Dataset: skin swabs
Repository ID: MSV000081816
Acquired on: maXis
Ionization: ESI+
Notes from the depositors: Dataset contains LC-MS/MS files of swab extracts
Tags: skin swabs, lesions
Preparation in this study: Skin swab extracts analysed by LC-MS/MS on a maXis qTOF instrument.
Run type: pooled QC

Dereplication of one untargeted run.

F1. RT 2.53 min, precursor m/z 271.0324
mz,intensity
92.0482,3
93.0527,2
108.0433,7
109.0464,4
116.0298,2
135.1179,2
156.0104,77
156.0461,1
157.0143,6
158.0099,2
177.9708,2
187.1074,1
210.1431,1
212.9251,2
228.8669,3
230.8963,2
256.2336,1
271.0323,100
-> Peaks explained: 158.0099 C6H8NS2+, 156.0104 C6H6NO2S+, 108.0433 C6H6NO+, 92.0482 C6H6N+. Level 2: sulfamethizole | C9H10N4O2S2 | [M+H]+ | Cc1nnc(NS(=O)(=O)c2ccc(N)cc2)s1 Stereochemistry is not determined.

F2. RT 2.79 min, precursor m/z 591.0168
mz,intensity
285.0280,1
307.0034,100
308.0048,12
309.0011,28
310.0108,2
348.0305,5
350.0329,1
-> Ion formula C20H18Cl2N8NaO4S2+; adduct and structure open.

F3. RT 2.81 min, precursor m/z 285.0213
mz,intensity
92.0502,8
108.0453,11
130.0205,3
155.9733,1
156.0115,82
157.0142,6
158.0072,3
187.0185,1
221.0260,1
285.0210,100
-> C10H9ClN4O2S, seen as [M+H]+; assigned to Sulfachloropyridazine, Nc1ccc(S(=O)(=O)Nc2ccc(Cl)nn2)cc1.
Candidates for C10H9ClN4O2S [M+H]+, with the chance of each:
- Sulfachloropyridazine, Nc1ccc(S(=O)(=O)Nc2ccc(Cl)nn2)cc1, p=91%
- Sulfaclozine, Nc1ccc(S(=O)(=O)Nc2cncc(Cl)n2)cc1, p=4%
- other, p=5%

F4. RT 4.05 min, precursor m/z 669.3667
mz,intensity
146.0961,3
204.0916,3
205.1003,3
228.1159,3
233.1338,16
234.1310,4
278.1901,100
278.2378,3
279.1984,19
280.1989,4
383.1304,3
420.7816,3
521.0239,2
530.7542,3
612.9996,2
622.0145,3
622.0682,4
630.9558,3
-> Ion formula C42H50N2NaO4+; adduct and structure open.
Candidates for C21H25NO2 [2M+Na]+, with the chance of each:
- CN(C)CCCC1(OC=O)c2ccccc2CCc2ccccc21 (in silico), p=15%
- other, p=85%

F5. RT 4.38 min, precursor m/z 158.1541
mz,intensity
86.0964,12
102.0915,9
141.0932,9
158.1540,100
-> Peaks explained: 102.0915 C5H12NO+, 86.0964 C5H12N+. C9H20NO+; most likely C9H19NO as [M+H]+. No structure assigned.

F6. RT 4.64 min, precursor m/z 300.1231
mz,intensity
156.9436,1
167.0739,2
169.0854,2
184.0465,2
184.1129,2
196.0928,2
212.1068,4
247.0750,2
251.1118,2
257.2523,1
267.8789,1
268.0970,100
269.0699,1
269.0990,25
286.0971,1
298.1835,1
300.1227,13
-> C17H18NO4+; most likely C17H17NO4 as [M+H]+. No structure assigned.
Candidates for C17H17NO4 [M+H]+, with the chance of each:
- COC(=O)c1cc2cc3c4c(c2oc1=O)CCCN4CCC3 (in silico), p=20%
- other, p=80%

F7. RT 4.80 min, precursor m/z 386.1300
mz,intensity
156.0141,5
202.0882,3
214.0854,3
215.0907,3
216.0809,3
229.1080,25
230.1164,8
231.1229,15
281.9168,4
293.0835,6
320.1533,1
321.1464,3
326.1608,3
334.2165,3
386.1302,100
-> Peaks explained: 326.1608 C17H20N5O2+, 293.0835 C16H13N4S+, 231.1229 C12H15N4O+, 230.1164 C14H16NO2+, 229.1080 C12H13N4O+, 214.0854 C13H12NO2+. C18H20N5O3S+; most likely C18H19N5O3S as [M+H]+. No structure assigned.
Candidates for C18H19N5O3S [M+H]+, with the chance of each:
- Nc1ccc(S(=O)(=O)Nc2nc3ccccc3nc2N2CCOCC2)cc1, p=11%
- other, p=89%

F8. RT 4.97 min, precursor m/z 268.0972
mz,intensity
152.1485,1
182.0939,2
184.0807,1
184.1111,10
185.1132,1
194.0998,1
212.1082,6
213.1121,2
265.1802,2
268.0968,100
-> Assigned ions: 212.1082 C14H14NO+, 184.1111 C13H14N+. Ion formula C16H14NO3+; adduct and structure open.
Candidates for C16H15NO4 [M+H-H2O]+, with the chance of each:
- Coumarin 343, O=C(O)c1cc2cc3c4c(c2oc1=O)CCCN4CCC3, p=30%
- other, p=70%

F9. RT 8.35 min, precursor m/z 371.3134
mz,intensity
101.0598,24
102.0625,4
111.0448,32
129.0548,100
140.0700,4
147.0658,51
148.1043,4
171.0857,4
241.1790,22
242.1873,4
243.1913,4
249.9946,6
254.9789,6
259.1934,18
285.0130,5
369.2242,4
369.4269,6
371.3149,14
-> Fragments: 241.1790 C14H25O3+, 147.0658 C6H11O4+, 129.0548 C6H9O3+, 111.0448 C6H7O2+, 101.0598 C5H9O2+. Level 3: C22H42O4 | [M+H]+ | Di(2-ethylhexyl) adipate or isomer | CCCCC(CC)COC(=O)CCCCC(=O)OCC(CC)CCCC

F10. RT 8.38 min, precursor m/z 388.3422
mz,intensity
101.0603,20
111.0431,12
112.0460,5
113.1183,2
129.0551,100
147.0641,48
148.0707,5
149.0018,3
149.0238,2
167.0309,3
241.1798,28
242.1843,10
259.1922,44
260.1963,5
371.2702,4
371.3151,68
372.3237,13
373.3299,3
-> Peaks explained: 371.3151 C22H43O4+, 129.0551 C6H9O3+. Ion formula C22H46NO4+; adduct and structure open.

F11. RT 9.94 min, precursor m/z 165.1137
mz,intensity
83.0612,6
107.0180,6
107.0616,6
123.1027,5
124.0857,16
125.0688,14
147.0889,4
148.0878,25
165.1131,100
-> Assigned ions: 148.0878 C8H10N3+, 124.0857 C6H10N3+, 107.0616 C6H7N2+, 83.0612 C4H7N2+. Ion formula C8H13N4+; adduct and structure open.
